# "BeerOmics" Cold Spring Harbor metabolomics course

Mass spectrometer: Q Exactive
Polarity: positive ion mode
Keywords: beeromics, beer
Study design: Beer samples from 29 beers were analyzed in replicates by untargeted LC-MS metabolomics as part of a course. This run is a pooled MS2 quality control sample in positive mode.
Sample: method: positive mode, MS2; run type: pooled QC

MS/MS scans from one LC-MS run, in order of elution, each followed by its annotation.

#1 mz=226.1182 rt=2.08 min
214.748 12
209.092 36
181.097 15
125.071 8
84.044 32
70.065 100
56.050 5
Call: Ion C10H16N3O3+, likely [M+H]+ of C10H15N3O3; structure open.
Possible structures for C10H15N3O3 [M+H]+ (probability): NC(=O)CCC1NC(=O)C2CCCN2C1=O (in silico): 0.20; NC(=O)C1CCC(=O)N2CCCC2C(=O)N1: 0.04; NC(=O)C1CCCN1C(=O)C1CCC(=O)N1: 0.03; other: 0.73
Peak assignments: m/z 209.092 C10H13N2O3+ loss of NH3; m/z 181.097 C9H13N2O2+ loss of CH3NO; m/z 125.071 C6H9N2O+; m/z 84.044 C4H6NO+; m/z 70.065 C4H8N+; m/z 56.050 C3H6N+

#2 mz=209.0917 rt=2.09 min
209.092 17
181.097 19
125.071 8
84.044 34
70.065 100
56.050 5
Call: The ion is C10H13N2O3+.
Peak assignments: m/z 209.092 C10H13N2O3+ precursor; m/z 181.097 C9H13N2O2+ loss of CO; m/z 125.071 C6H9N2O+ loss of C4H4O2; m/z 84.044 C4H6NO+; m/z 70.065 C4H8N+; m/z 56.050 C3H6N+

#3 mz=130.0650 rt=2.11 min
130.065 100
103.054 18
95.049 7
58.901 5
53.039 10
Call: The ion is C9H8N+.
Peak assignments: m/z 130.065 C9H8N+ precursor; m/z 103.054 C8H7+ loss of HCN; m/z 53.039 C4H5+ loss of C5H3N

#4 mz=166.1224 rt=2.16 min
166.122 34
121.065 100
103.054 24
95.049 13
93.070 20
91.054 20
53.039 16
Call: The ion is C10H16NO+.
Peak assignments: m/z 166.122 C10H16NO+ precursor; m/z 121.065 C8H9O+ loss of C2H7N; m/z 103.054 C8H7+ loss of C2H9NO; m/z 95.049 C6H7O+ loss of C4H9N; m/z 93.070 C7H9+ loss of C3H7NO; m/z 91.054 C7H7+ loss of C3H9NO; m/z 53.039 C4H5+

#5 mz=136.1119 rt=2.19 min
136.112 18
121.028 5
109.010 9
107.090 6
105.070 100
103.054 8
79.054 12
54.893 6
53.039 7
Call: The ion is C9H14N+.
Peak assignments: m/z 136.112 C9H14N+ precursor; m/z 105.070 C8H9+ loss of CH5N; m/z 79.054 C6H7+ loss of C3H7N; m/z 53.039 C4H5+ loss of C5H9N

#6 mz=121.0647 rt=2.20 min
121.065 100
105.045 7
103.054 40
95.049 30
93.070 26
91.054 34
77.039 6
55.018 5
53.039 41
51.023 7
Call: The ion is C8H9O+. Co-elutes with 4, which gives this ion as a fragment: possibly formed in the source.
Peak assignments: m/z 121.065 C8H9O+ precursor; m/z 103.054 C8H7+ loss of H2O; m/z 95.049 C6H7O+ loss of C2H2; m/z 93.070 C7H9+ loss of CO; m/z 91.054 C7H7+ loss of CH2O; m/z 77.039 C6H5+ loss of C2H4O; m/z 55.018 C3H3O+ loss of C5H6; m/z 53.039 C4H5+ loss of C4H4O; m/z 51.023 C4H3+ loss of C4H6O

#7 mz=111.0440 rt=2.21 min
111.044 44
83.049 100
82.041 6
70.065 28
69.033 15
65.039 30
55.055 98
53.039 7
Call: [M+H]+, C6H6O2, c1(O)ccc(O)cc1, Hydroquinone [level 2] A positional isomer or stereoisomer could give the same spectrum.
Peak assignments: m/z 111.044 C6H7O2+ precursor; m/z 83.049 C5H7O+ loss of CO; m/z 69.033 C4H5O+ loss of C2H2O; m/z 65.039 C5H5+ loss of CH2O2; m/z 55.055 C4H7+ loss of C2O2; m/z 53.039 C4H5+ loss of C2H2O2

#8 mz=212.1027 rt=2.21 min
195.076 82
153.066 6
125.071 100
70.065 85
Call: Ion C9H14N3O3+, likely [M+H]+ of C9H13N3O3; structure open. Class: Carboxylic acids and derivatives.
Possible structures for C9H13N3O3 [M+H]+ (probability): NC(=O)CC1NC(=O)C2CCCN2C1=O (in silico): 0.12; other: 0.88
Peak assignments: m/z 195.076 C9H11N2O3+ loss of NH3; m/z 153.066 C7H9N2O2+ loss of C2H5NO; m/z 125.071 C6H9N2O+ loss of C3H5NO2; m/z 70.065 C4H8N+

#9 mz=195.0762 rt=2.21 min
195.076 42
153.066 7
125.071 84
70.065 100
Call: The ion is C9H11N2O3+.
Peak assignments: m/z 195.076 C9H11N2O3+ precursor; m/z 153.066 C7H9N2O2+ loss of C2H2O; m/z 125.071 C6H9N2O+ loss of C3H2O2; m/z 70.065 C4H8N+

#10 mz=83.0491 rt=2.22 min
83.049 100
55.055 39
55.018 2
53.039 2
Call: The ion is C5H7O+.
Peak assignments: m/z 83.049 C5H7O+ precursor; m/z 55.055 C4H7+ loss of CO; m/z 55.018 C3H3O+ loss of C2H4; m/z 53.039 C4H5+ loss of CH2O

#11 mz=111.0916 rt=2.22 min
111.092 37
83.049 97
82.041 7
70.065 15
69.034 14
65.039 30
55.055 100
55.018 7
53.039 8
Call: The ion is C6H11N2+.
Peak assignments: m/z 111.092 C6H11N2+ precursor; m/z 70.065 C4H8N+ loss of C2H3N; m/z 65.039 C5H5+ loss of CH6N2; m/z 55.055 C4H7+ loss of C2H4N2; m/z 53.039 C4H5+ loss of C2H6N2

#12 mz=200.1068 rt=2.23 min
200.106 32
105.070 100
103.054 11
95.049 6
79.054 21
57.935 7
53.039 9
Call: The ion is C13H14NO+.
Peak assignments: m/z 200.106 C13H14NO+ precursor; m/z 105.070 C8H9+ loss of C5H5NO; m/z 103.054 C8H7+ loss of C5H7NO; m/z 95.049 C6H7O+; m/z 79.054 C6H7+; m/z 53.039 C4H5+

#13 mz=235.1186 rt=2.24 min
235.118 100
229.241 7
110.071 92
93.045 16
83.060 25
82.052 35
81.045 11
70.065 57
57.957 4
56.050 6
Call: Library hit: Cyclo(his-pro); C11H14N4O2; [M+H]+; O=C1NC(Cc2cnc[nH]2)C(=O)N2CCCC12. Regioisomers cannot be ruled out by MS2.
Peak assignments: m/z 235.118 C11H15N4O2+ precursor; m/z 110.071 C5H8N3+ histidine immonium; m/z 93.045 C5H5N2+; m/z 83.060 C4H7N2+ from *Cc1cnc[nH]1; m/z 81.045 C4H5N2+ from *Cc1cnc[nH]1; m/z 70.065 C4H8N+ pyrrolinium (proline/pyrrolidine immonium); m/z 56.050 C3H6N+

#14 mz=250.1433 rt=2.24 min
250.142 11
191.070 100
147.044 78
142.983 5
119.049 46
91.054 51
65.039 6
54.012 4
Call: The ion is C14H20NO3+.
Peak assignments: m/z 250.142 C14H20NO3+ precursor; m/z 191.070 C11H11O3+ loss of C3H9N; m/z 147.044 C9H7O2+; m/z 119.049 C8H7O+; m/z 91.054 C7H7+; m/z 65.039 C5H5+

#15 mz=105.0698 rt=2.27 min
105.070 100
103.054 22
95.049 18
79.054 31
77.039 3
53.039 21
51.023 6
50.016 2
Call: The ion is C8H9+.
Peak assignments: m/z 105.070 C8H9+ precursor; m/z 79.054 C6H7+ loss of C2H2; m/z 77.039 C6H5+ loss of C2H4; m/z 53.039 C4H5+ loss of C4H4; m/z 51.023 C4H3+ loss of C4H6

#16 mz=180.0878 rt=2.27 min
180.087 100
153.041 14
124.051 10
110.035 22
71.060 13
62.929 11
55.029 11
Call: Ion C7H10N5O+, likely [M+H]+ of C7H9N5O; structure open. Class: Imidazopyrimidines.
Possible structures for C7H9N5O [M+H]+ (probability): CN(C)c1nc2nc[nH]c2c(=O)[nH]1: 0.26; other: 0.74
Peak assignments: m/z 180.087 C7H10N5O+ precursor; m/z 124.051 C5H6N3O+ loss of C2H4N2; m/z 110.035 C4H4N3O+ loss of C3H6N2; m/z 71.060 C3H7N2+; m/z 55.029 C2H3N2+

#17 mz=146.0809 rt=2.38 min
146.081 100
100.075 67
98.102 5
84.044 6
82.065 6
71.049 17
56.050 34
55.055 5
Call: Ion C6H12NO3+, likely [M+H]+ of C6H11NO3; structure open.
Possible structures for C6H11NO3 [M+H]+ (probability): O=C(O)C1CCC(O)CN1: 0.22; O=C(O)C1CC(O)CCN1: 0.09; N-(2-Carboxymethyl)-morpholine, O=C(O)CN1CCOCC1: 0.03; other: 0.66
Peak assignments: m/z 146.081 C6H12NO3+ precursor; m/z 100.075 C5H10NO+ loss of CH2O2; m/z 84.044 C4H6NO+ loss of C2H6O2; m/z 82.065 C5H8N+ loss of CH2O2 + H2O; m/z 71.049 C4H7O+ loss of C2H5NO2; m/z 56.050 C3H6N+ loss of C3H6O3; m/z 55.055 C4H7+ loss of C2H5NO3

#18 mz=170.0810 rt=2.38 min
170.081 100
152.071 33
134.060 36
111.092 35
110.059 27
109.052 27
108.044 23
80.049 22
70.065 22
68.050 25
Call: Ion C8H12NO3+, likely [M+H]+ of C8H11NO3; structure open.
Possible structures for C8H11NO3 [M+H]+ (probability): pyridoxine, Cc1ncc(CO)c(CO)c1O: 0.35; other: 0.65
Peak assignments: m/z 170.081 C8H12NO3+ precursor; m/z 152.071 C8H10NO2+ loss of H2O; m/z 134.060 C8H8NO+ loss of 2 H2O; m/z 110.059 C6H8NO+ loss of C2H4O2; m/z 109.052 C6H7NO+•; m/z 108.044 C6H6NO+ loss of C2H6O2; m/z 80.049 C5H6N+ loss of C3H6O3; m/z 70.065 C4H8N+; m/z 68.050 C4H6N+

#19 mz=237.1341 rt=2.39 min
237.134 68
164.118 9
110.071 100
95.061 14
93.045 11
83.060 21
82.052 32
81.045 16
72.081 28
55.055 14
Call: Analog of Cyclo(his-pro) (O=C1NC(Cc2cnc[nH]2)C(=O)N2CCCC12); mass difference +2.0157, +H2. Likely C11H16N4O2, observed as [M+H]+. Suggests two more hydrogens (a reduced form). The formula is firmer than the structure.
Peak assignments: m/z 237.134 C11H17N4O2+ precursor; m/z 164.118 C9H14N3+ loss of C2H3NO2; m/z 110.071 C5H8N3+; m/z 95.061 C5H7N2+; m/z 93.045 C5H5N2+; m/z 83.060 C4H7N2+; m/z 81.045 C4H5N2+; m/z 72.081 C4H10N+

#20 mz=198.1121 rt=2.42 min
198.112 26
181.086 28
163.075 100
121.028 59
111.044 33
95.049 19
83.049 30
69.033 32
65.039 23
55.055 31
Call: The ion is C10H16NO3+.
Peak assignments: m/z 198.112 C10H16NO3+ precursor; m/z 181.086 C10H13O3+ loss of NH3; m/z 163.075 C10H11O2+ loss of H2O + NH3; m/z 121.028 C7H5O2+ loss of C3H11NO; m/z 111.044 C6H7O2+ loss of C4H9NO; m/z 95.049 C6H7O+; m/z 83.049 C5H7O+; m/z 69.033 C4H5O+; m/z 65.039 C5H5+; m/z 55.055 C4H7+

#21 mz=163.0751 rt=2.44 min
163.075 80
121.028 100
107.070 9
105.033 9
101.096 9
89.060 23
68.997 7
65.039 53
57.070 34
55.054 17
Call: The ion is C10H11O2+.
Peak assignments: m/z 163.075 C10H11O2+ precursor; m/z 121.028 C7H5O2+ loss of C3H6; m/z 105.033 C7H5O+ loss of C3H6O; m/z 68.997 C3HO2+ loss of C7H10; m/z 65.039 C5H5+ loss of C5H6O2; m/z 55.054 C4H7+

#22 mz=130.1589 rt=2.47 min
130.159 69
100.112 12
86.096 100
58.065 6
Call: The ion is C8H20N+.
Peak assignments: m/z 130.159 C8H20N+ precursor; m/z 100.112 C6H14N+ loss of C2H6; m/z 86.096 C5H12N+ loss of C3H8; m/z 58.065 C3H8N+ loss of C5H12

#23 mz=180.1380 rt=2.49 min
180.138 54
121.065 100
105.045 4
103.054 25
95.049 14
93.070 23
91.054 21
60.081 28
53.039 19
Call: Candicine, C11H18NO, [M]+, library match (level 2). SMILES C[N+](C)(C)CCc1ccc(O)cc1.
Peak assignments: m/z 180.138 C11H18NO+ precursor; m/z 121.065 C8H9O+ from *CCc1ccc(O)cc1; m/z 103.054 C8H7+ loss of C3H11NO; m/z 95.049 C6H7O+ from *c1ccc(O)cc1; m/z 93.070 C7H9+ loss of C4H9NO; m/z 91.054 C7H7+ benzyl/tropylium; m/z 60.081 C3H10N+ protonated trimethylamine; m/z 53.039 C4H5+

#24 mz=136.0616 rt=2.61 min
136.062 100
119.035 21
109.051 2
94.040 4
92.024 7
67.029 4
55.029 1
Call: The ion is C5H6N5+.
Peak assignments: m/z 136.062 C5H6N5+ precursor; m/z 119.035 C5H3N4+ loss of NH3; m/z 109.051 C4H5N4+ loss of HCN; m/z 94.040 C4H4N3+ loss of CH2N2; m/z 92.024 C4H2N3+ loss of CH4N2; m/z 67.029 C3H3N2+ loss of C2H3N3; m/z 55.029 C2H3N2+ loss of C3H3N3

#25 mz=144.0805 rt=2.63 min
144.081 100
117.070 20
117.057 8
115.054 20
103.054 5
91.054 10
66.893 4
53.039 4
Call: The ion is C10H10N+.
Peak assignments: m/z 144.081 C10H10N+ precursor; m/z 117.070 C9H9+ loss of HCN; m/z 117.057 C8H7N+•; m/z 115.054 C9H7+ loss of CH3N; m/z 103.054 C8H7+ loss of C2H3N; m/z 91.054 C7H7+ loss of C3H3N; m/z 53.039 C4H5+ loss of C6H5N

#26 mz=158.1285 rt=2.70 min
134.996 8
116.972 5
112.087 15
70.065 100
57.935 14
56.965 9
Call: Ion C7H16N3O+, likely [M+H]+ of C7H15N3O; structure open.
Peak assignments: m/z 112.087 C5H10N3+ loss of C2H6O; m/z 70.065 C4H8N+ loss of C3H8N2O

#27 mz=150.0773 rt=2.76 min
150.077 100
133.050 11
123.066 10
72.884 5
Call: Ion C6H8N5+, likely [M+H]+ of C6H7N5; structure open.
Possible structures for C6H7N5 [M+H]+ (probability): 7-Methyladenine, Cn1cnc2ncnc(N)c21: 0.30; 3-methyladenine, Cn1cnc(=N)c2nc[nH]c21: 0.18; 6-amino-9-methyl-9H-purin-9-ium, CN1C=Nc2c(N)ncnc21: 0.17; other: 0.35
Peak assignments: m/z 150.077 C6H8N5+ precursor; m/z 133.050 C6H5N4+ loss of NH3; m/z 123.066 C5H7N4+ loss of HCN

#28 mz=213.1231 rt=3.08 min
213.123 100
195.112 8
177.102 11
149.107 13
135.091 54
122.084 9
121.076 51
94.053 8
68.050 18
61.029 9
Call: Ion C10H17N2O3+, likely [M+H]+ of C10H16N2O3; structure open.
Peak assignments: m/z 213.123 C10H17N2O3+ precursor; m/z 195.112 C10H15N2O2+ loss of H2O; m/z 177.102 C10H13N2O+ loss of 2 H2O; m/z 149.107 C9H13N2+ loss of CH2O2 + H2O; m/z 135.091 C8H11N2+ loss of C2H6O3; m/z 122.084 C7H10N2+•; m/z 121.076 C7H9N2+ loss of C3H8O3; m/z 94.053 C5H6N2+•; m/z 68.050 C4H6N+; m/z 61.029 C2H5O2+

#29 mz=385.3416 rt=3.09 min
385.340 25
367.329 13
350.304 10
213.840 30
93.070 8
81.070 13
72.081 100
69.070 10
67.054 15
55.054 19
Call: The ion is C22H45N2O3+.
Peak assignments: m/z 385.340 C22H45N2O3+ precursor; m/z 350.304 C22H40NO2+ loss of H2O + NH3; m/z 93.070 C7H9+; m/z 81.070 C6H9+; m/z 72.081 C4H10N+; m/z 69.070 C5H9+; m/z 67.054 C5H7+; m/z 55.054 C4H7+

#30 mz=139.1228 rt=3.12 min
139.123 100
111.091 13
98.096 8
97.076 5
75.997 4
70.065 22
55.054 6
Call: The ion is C8H15N2+.
Peak assignments: m/z 139.123 C8H15N2+ precursor; m/z 111.091 C6H11N2+ loss of C2H4; m/z 98.096 C6H12N+ loss of C2H3N; m/z 97.076 C5H9N2+ loss of C3H6; m/z 70.065 C4H8N+ loss of C4H7N; m/z 55.054 C4H7+ loss of C4H8N2
